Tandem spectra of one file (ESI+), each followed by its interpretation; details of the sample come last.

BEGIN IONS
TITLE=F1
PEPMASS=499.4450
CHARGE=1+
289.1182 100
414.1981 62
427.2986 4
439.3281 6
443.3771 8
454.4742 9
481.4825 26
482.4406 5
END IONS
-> Unknown. Retention 32.0 min.

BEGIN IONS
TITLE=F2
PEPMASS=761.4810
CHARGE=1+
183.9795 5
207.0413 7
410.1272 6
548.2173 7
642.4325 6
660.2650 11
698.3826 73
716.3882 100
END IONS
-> No confident match or formula. Retention 27.9 min.

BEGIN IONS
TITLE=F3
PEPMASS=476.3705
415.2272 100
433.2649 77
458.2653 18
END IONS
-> Unassigned. Retention 18.6 min.

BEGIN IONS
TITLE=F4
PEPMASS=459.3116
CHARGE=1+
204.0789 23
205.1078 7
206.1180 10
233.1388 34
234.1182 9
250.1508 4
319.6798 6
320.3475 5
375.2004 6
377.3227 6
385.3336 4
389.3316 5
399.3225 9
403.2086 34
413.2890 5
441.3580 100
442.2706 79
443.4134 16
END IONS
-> Unknown. Retention 30.2 min.

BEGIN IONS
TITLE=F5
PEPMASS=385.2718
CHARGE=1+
91.0541 90 C7H7+
93.0698 100 C7H9+
95.0854 59 C7H11+
105.0697 74 C8H9+
107.0853 54 C8H11+
109.1010 23 C8H13+
117.0696 47 C9H9+
119.0853 77 C9H11+
121.1009 35 C9H13+
129.0696 22 C10H9+
131.0852 69 C10H11+
133.1009 51 C10H13+
143.0852 23 C11H11+
145.1008 45 C11H13+
147.1165 27 C11H15+
157.1009 17 C12H13+
159.1165 29 C12H15+
385.2733 68 C25H37O3+ (precursor)
END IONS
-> Ion formula C25H37O3+; adduct and structure open. (p = 1.00). Retention 34.7 min.

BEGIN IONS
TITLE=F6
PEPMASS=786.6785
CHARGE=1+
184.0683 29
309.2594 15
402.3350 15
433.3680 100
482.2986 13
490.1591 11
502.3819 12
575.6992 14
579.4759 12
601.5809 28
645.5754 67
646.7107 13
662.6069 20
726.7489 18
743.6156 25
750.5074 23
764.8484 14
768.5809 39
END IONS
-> Not annotated. Retention 33.8 min.

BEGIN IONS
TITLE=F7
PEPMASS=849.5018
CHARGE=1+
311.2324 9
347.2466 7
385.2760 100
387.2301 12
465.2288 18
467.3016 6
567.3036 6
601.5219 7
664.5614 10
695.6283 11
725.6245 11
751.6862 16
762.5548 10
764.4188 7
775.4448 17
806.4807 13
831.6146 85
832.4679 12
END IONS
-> Not annotated. Retention 34.8 min.

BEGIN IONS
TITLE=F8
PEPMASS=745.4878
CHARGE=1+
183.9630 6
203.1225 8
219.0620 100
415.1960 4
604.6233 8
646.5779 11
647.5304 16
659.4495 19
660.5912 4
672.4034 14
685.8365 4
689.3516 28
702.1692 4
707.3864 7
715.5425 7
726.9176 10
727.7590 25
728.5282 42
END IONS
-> Not annotated. Retention 30.9 min.

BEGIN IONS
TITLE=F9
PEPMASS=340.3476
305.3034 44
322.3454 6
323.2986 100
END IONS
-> Unassigned. Retention 36.7 min.

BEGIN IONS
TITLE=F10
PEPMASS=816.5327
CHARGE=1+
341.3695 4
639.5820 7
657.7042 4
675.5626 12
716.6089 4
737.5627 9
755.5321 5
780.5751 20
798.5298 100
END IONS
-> No annotation. Retention 31.1 min.

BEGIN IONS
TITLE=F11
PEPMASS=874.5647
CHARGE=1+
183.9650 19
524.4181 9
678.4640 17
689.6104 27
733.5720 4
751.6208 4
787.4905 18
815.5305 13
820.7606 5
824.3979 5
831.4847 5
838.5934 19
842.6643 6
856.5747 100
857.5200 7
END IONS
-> No annotation. Retention 31.5 min.

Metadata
Sample origin: Mus musculus
MS platform: LTQ Orbitrap Velos
Sample: extract: MPLEx chloroform/methanol, lipid phase; time: 1 days; treatment: wild-type West Nile virus; method: LC-MS/MS lipidomics, positive mode, C18 150 mm; material: brain cortex; strain: C57BL/6J
Title: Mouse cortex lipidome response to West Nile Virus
Tags: omics, lipidomics, WNV
Accession: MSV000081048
